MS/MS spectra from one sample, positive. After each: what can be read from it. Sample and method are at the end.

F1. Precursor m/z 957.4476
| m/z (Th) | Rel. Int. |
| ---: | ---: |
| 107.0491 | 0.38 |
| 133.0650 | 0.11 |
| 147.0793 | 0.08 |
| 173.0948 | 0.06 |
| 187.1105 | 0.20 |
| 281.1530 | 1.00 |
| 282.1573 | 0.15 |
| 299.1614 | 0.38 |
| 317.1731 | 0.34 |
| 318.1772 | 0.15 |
The ion is C50H69O18+. Confidence 0.94. tR 4.0 min.
Peaks: 107.0491 C7H7O+ | 133.0650 C9H9O+ | 147.0793 C10H11O+ | 173.0948 C12H13O+ | 187.1105 C13H15O+ | 281.1530 C19H21O2+ | 317.1731 C19H25O4+
Structure candidates for C25H34O9 [2M+H]+, most likely first: OCC1OC(OC(CCc2ccc(O)cc2)CC(O)CCc2ccc(O)cc2)C(O)C(O)C1O 30% | not listed 70%

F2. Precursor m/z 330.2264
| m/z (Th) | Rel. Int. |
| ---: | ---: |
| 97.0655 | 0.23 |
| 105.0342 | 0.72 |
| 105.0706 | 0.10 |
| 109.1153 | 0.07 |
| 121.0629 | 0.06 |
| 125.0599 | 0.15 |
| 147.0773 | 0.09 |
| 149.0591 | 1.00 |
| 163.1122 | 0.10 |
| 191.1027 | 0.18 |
The ion is C17H32NO5+. Confidence 0.92. tR 4.6 min.
Peaks: 97.0655 C6H9O+ | 105.0342 C7H5O+ | 125.0599 C7H9O2+ | 149.0591 C9H9O2+ | 163.1122 C11H15O+

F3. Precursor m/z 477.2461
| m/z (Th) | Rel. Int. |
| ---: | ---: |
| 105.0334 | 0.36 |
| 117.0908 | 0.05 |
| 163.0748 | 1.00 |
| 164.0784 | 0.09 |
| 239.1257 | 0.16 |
The ion is C26H37O8+. Likely class: Benzene and substituted derivatives. Confidence 0.99. tR 4.9 min.
Peaks: 105.0334 C7H5O+ | 117.0908 C6H13O2+ | 163.0748 C10H11O2+
Structure candidates for C13H18O4 [2M+H]+, most likely first: 1-(2-hydroxypropoxy)propan-2-yl benzoate, CC(O)COCC(C)OC(=O)c1ccccc1 30% | 3-(3-hydroxypropoxy)propyl benzoate, O=C(OCCCOCCCO)c1ccccc1 12% | 1-(1-hydroxypropan-2-yloxy)propan-2-yl benzoate, CC(CO)OCC(C)OC(=O)c1ccccc1 8% | 2-(2-hydroxypropoxy)propyl benzoate, CC(O)COC(C)COC(=O)c1ccccc1 7% | not listed 43%

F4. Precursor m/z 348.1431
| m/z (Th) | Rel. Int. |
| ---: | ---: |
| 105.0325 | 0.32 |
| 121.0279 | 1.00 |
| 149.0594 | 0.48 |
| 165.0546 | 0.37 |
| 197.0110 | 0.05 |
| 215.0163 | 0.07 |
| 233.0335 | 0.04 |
Ion C18H22NO6+, likely [M+NH4]+ of C18H18O6; structure open. Confidence 0.94. tR 5.6 min.
Peaks: 105.0325 C7H5O+ | 121.0279 C7H5O2+ | 149.0594 C9H9O2+ | 165.0546 C9H9O3+
Structure candidates for C18H18O6 [M+NH4]+, most likely first: O=C(OCCOCCOC(=O)c1ccccc1O)c1ccccc1 (in silico) 7% | O=C(OCCOCCOC(=O)c1ccc(O)cc1)c1ccccc1 (in silico) 7% | not listed 86%

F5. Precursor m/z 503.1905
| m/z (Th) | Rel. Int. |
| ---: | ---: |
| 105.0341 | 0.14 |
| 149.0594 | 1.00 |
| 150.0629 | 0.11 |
The ion is C26H31O10+. Likely class: Benzene and substituted derivatives. Confidence 0.99. tR 6.5 min.
Peaks: 105.0341 C7H5O+ | 149.0594 C9H9O2+

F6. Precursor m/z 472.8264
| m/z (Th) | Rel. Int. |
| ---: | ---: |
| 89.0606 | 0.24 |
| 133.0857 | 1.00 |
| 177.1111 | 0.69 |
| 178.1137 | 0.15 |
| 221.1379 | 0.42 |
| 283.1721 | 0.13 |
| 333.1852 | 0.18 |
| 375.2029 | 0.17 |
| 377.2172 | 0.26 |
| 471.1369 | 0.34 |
Not annotated. tR 7.4 min.

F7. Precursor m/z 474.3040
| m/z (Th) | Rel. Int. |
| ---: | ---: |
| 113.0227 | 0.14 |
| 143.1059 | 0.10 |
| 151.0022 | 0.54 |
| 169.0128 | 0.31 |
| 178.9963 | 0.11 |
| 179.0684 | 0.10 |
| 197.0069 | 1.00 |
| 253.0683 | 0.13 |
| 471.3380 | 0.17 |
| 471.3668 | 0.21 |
The ion is C24H44NO8+. Confidence 0.90. tR 8.4 min.
Peaks: 113.0227 C5H5O3+ | 143.1059 C8H15O2+ | 169.0128 C7H5O5+ | 197.0069 C8H5O6+

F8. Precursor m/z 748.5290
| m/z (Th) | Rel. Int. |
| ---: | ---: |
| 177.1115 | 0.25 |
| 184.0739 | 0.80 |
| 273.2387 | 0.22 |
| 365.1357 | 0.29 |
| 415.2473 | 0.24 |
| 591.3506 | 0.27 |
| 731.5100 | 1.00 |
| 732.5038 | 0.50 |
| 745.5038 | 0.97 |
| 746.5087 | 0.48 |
Precursor ion composition C43H75NO7P+; no structure assigned. tR 8.9 min.
Peaks: 732.5038 C43H73O7P+•

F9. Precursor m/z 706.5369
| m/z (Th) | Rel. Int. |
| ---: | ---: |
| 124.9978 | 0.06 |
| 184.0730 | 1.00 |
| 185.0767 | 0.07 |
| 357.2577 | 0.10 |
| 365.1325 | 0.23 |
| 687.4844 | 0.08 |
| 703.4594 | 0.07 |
[M+H]+ of PC 30:0, C38H76NO8P (rule-based lipid annotation). tR 9.1 min.
Peaks: 184.0730 C5H15NO4P+ | 357.2577 C27H33+

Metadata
Organism or sample type: Homo sapiens
Instrument: maXis
Study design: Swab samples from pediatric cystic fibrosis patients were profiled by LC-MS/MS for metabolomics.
Clinical group: pediatric cystic fibrosis
Method: maXis LC-MS/MS
Title: Pediatric CF samples
Accession: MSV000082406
